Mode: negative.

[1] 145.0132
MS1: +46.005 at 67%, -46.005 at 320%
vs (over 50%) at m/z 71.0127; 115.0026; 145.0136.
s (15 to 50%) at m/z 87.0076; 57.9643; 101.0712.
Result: Composition C5H5O5-; not identified further. Eluted at 232 s. Energy setting: 30.
Peaks:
  71.0127 C3H3O2- (loss of C2H2O3)
  87.0076 C3H3O3- (loss of C2H2O2)
  115.0026 C4H3O4- (loss of CH2O)
  145.0136 precursor

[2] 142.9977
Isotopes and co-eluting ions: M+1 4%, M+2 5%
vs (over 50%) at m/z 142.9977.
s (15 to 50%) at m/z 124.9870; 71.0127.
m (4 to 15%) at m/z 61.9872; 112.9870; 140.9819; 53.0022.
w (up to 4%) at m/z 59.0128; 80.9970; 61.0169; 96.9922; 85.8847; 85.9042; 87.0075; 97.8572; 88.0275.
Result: Composition C5H3O5-; not identified further. Eluted at 232 s. Energy setting: 30.
Peaks:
  53.0022 C3HO- (loss of C2H2O4)
  59.0128 C2H3O2- (loss of C3O3)
  71.0127 C3H3O2- (loss of C2O3)
  80.9970 C4HO2- (loss of CH2O3)
  87.0075 C3H3O3- (loss of C2O2)
  96.9922 C4HO3- (loss of CH2O2)
  112.9870 C4HO4- (loss of CH2O)
  142.9977 precursor

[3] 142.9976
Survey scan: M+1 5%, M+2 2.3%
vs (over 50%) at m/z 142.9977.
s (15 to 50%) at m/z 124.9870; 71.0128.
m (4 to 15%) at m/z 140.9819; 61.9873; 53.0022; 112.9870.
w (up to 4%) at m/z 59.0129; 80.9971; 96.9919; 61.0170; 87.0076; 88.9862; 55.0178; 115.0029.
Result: Composition C5H3O5-; not identified further. Eluted at 236 s. Energy setting: 30.
Peaks:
  53.0022 C3HO- (loss of C2H2O4)
  55.0178 C3H3O- (loss of C2O4)
  59.0129 C2H3O2- (loss of C3O3)
  71.0128 C3H3O2- (loss of C2O3)
  80.9971 C4HO2- (loss of CH2O3)
  87.0076 C3H3O3- (loss of C2O2)
  88.9862 C2HO4- (loss of C3H2O)
  96.9919 C4HO3- (loss of CH2O2)
  112.9870 C4HO4- (loss of CH2O)
  115.0029 C4H3O4- (loss of CO)
  142.9977 precursor

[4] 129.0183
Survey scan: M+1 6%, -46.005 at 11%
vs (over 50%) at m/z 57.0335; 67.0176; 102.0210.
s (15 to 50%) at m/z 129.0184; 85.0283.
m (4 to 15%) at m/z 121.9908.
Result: Composition C5H5O4-; not identified further. Eluted at 239 s. Energy setting: 30.
Peaks:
  57.0335 C3H5O- (loss of C2O3)
  67.0176 C4H3O- (loss of CH2O3)
  85.0283 C4H5O2- (loss of CO2)
  129.0184 precursor

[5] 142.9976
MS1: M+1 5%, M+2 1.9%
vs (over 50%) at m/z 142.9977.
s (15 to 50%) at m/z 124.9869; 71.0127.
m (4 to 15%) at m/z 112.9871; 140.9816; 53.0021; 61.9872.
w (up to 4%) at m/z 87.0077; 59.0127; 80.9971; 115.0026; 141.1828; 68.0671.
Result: Composition C5H3O5-; not identified further. Eluted at 240 s. Energy setting: 30.
Peaks:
  53.0021 C3HO- (loss of C2H2O4)
  59.0127 C2H3O2- (loss of C3O3)
  71.0127 C3H3O2- (loss of C2O3)
  80.9971 C4HO2- (loss of CH2O3)
  87.0077 C3H3O3- (loss of C2O2)
  112.9871 C4HO4- (loss of CH2O)
  115.0026 C4H3O4- (loss of CO)
  142.9977 precursor

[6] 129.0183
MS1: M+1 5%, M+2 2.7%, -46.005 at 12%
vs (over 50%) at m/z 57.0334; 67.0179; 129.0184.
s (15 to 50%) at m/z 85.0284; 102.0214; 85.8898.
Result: Composition C5H5O4-; not identified further. Eluted at 243 s. Energy setting: 30.
Peaks:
  57.0334 C3H5O- (loss of C2O3)
  67.0179 C4H3O- (loss of CH2O3)
  85.0284 C4H5O2- (loss of CO2)
  129.0184 precursor

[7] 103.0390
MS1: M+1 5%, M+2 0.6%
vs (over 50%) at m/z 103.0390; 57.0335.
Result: Composition C4H7O3-; not identified further. Eluted at 244 s. Energy setting: 30.
Peaks:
  57.0335 C3H5O- (loss of CH2O2)
  103.0390 precursor

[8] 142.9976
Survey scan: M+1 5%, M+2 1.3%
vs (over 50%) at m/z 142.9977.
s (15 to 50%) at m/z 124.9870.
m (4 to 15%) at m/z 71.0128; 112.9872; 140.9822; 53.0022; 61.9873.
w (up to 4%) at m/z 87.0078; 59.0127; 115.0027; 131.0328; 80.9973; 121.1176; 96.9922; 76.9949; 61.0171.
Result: Composition C5H3O5-; not identified further. Eluted at 244 s. Energy setting: 30.
Peaks:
  53.0022 C3HO- (loss of C2H2O4)
  59.0127 C2H3O2- (loss of C3O3)
  71.0128 C3H3O2- (loss of C2O3)
  80.9973 C4HO2- (loss of CH2O3)
  87.0078 C3H3O3- (loss of C2O2)
  96.9922 C4HO3- (loss of CH2O2)
  112.9872 C4HO4- (loss of CH2O)
  115.0027 C4H3O4- (loss of CO)
  142.9977 precursor

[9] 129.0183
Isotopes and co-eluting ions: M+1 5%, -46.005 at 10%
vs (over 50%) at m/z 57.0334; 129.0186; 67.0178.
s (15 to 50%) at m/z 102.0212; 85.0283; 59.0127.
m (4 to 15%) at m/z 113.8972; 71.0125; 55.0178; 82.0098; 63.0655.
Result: Composition C5H5O4-; not identified further. Eluted at 247 s. Energy setting: 30.
Peaks:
  55.0178 C3H3O- (loss of C2H2O3)
  57.0334 C3H5O- (loss of C2O3)
  59.0127 C2H3O2- (loss of C3H2O2)
  67.0178 C4H3O- (loss of CH2O3)
  71.0125 C3H3O2- (loss of C2H2O2)
  85.0283 C4H5O2- (loss of CO2)
  129.0186 precursor

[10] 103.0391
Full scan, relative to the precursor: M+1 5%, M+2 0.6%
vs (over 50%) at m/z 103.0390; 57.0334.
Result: Composition C4H7O3-; not identified further. Eluted at 247 s. Energy setting: 30.
Peaks:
  57.0334 C3H5O- (loss of CH2O2)
  103.0390 precursor

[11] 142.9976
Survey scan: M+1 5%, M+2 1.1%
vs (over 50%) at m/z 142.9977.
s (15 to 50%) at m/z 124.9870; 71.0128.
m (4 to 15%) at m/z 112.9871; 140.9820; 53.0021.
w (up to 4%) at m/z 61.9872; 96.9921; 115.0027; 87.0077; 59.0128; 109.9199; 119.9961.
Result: Composition C5H3O5-; not identified further. Eluted at 248 s. Energy setting: 30.
Peaks:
  53.0021 C3HO- (loss of C2H2O4)
  59.0128 C2H3O2- (loss of C3O3)
  71.0128 C3H3O2- (loss of C2O3)
  87.0077 C3H3O3- (loss of C2O2)
  96.9921 C4HO3- (loss of CH2O2)
  112.9871 C4HO4- (loss of CH2O)
  115.0027 C4H3O4- (loss of CO)
  142.9977 precursor

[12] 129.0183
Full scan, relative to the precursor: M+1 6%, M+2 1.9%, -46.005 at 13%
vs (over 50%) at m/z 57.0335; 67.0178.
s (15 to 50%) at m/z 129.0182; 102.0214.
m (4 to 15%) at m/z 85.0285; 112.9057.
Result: Composition C5H5O4-; not identified further. Eluted at 250 s. Energy setting: 30.
Peaks:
  57.0335 C3H5O- (loss of C2O3)
  67.0178 C4H3O- (loss of CH2O3)
  85.0285 C4H5O2- (loss of CO2)
  129.0182 precursor

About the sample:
Organism or sample type: Mus musculus
Mass spectrometer: Thermo Q Exactive HF-X Orbitrap
Sample metadata: extract: acetonitrile/methanol/water 4/4/2; material: Liver; method: HILIC negative mode; treatment: fed (control); genotype: wild type
Study: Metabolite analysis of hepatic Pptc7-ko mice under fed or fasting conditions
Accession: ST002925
